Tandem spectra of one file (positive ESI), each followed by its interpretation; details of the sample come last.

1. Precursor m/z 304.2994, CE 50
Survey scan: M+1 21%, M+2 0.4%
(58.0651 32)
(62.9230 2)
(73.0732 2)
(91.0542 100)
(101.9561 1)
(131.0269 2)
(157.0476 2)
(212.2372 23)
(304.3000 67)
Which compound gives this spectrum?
The ion is C21H38N+. (p = 1.00). RT = 19.8 min.
Annotated peaks: 58.0651: C3H8N+; 91.0542: C7H7+; 212.2372: C14H30N+ loss of C7H8; 304.3000: C21H38N+ (precursor)

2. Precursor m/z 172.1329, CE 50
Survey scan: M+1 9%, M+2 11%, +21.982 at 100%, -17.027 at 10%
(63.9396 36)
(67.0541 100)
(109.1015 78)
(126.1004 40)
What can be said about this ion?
The ion is C9H18NO2+. (p = 1.00). RT = 19.8 min.
Annotated peaks: 67.0541: C5H7+; 109.1015: C8H13+ loss of CH5NO2

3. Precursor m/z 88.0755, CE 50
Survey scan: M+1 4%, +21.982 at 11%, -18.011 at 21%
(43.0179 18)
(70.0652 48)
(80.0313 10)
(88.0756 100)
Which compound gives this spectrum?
The ion is C4H10NO+. Possibly formed in the source. (p = 0.99). RT = 19.8 min.
Annotated peaks: 43.0179: C2H3O+ loss of C2H7N; 70.0652: C4H8N+ loss of H2O; 88.0756: C4H10NO+ (precursor)

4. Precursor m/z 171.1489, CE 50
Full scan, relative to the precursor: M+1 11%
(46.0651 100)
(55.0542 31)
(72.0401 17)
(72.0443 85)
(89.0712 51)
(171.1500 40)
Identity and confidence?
Likely formula C9H18N2O ([M+H]+, ion C9H19N2O+). (p = 0.92). RT = 19.9 min.
Annotated peaks: 46.0651: C2H8N+; 55.0542: C4H7+; 72.0443: C3H6NO+ loss of C6H13N; 89.0712: C3H9N2O+ loss of C6H10; 171.1500: C9H19N2O+ (precursor)

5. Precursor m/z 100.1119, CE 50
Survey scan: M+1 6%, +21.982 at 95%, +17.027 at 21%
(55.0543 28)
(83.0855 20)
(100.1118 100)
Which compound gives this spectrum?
The ion is C6H14N+. (p = 1.00). RT = 19.9 min.
Annotated peaks: 55.0543: C4H7+ loss of C2H7N; 83.0855: C6H11+ loss of NH3; 100.1118: C6H14N+ (precursor)

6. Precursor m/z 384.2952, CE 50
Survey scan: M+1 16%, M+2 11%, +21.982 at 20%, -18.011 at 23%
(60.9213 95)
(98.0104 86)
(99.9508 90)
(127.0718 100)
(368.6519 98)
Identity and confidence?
No confident match or formula. RT = 19.9 min

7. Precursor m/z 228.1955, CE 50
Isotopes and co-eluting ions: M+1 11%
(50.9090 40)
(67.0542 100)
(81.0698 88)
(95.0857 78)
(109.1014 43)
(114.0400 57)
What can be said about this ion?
The ion is C13H26NO2+. (p = 1.00). RT = 19.9 min.
Annotated peaks: 67.0542: C5H7+; 81.0698: C6H9+; 95.0857: C7H11+; 109.1014: C8H13+

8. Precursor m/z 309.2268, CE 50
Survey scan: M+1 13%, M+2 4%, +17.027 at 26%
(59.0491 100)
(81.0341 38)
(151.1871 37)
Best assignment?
The ion is C15H33O6+. (p = 0.93). RT = 19.9 min.
Chance of each structure for C15H32O6 [M+H]+: 42% PPG (5), CC(O)COC(C)COC(C)COC(C)COC(C)CO; 58% something else
Annotated peaks: 59.0491: C3H7O+; 81.0341: C5H5O+

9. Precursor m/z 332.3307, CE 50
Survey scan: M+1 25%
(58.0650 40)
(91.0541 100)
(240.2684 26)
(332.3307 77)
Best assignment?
[M]+ of C23H42N: Benzyl-dimethyl-tetradecylammonium, CCCCCCCCCCCCCC[N+](C)(C)Cc1ccccc1, or an isomer much like it. Likely class: Benzene and substituted derivatives. (p = 0.97). RT = 19.9 min.
Chance of each structure for C23H42N [M]+: 97% Benzyl-dimethyl-tetradecylammonium, CCCCCCCCCCCCCC[N+](C)(C)Cc1ccccc1; 3% something else
Annotated peaks: 58.0650: C3H8N+; 91.0541: C7H7+; 240.2684: C16H34N+ loss of C7H8; 332.3307: C23H42N+ (precursor)

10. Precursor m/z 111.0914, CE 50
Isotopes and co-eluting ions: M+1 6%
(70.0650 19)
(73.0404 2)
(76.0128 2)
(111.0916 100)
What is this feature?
The ion is C6H11N2+. (p = 0.99). RT = 19.9 min.
Annotated peaks: 70.0650: C4H8N+ loss of C2H3N; 111.0916: C6H11N2+ (precursor)

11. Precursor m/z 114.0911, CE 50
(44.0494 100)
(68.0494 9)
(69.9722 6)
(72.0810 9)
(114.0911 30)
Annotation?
The ion is C6H12NO+. (p = 0.97). RT = 19.9 min.
Annotated peaks: 44.0494: C2H6N+ loss of C4H6O; 68.0494: C4H6N+ loss of C2H6O; 72.0810: C4H10N+ loss of C2H2O; 114.0911: C6H12NO+ (precursor)

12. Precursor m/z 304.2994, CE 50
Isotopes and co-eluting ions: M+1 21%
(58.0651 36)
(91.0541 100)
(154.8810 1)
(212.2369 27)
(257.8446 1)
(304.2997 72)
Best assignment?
The ion is C21H38N+. Likely class: Benzene and substituted derivatives. (p = 1.00). RT = 19.9 min.
Annotated peaks: 58.0651: C3H8N+; 91.0541: C7H7+; 212.2369: C14H30N+ loss of C7H8; 304.2997: C21H38N+ (precursor)

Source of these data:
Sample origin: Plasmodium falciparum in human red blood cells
Acquired on: Thermo Orbitrap Exploris 240
Strain: PfD7-GFP
Health: infected
Dose: 41 µM
Material: red blood cells
Time: 12 h
Sample: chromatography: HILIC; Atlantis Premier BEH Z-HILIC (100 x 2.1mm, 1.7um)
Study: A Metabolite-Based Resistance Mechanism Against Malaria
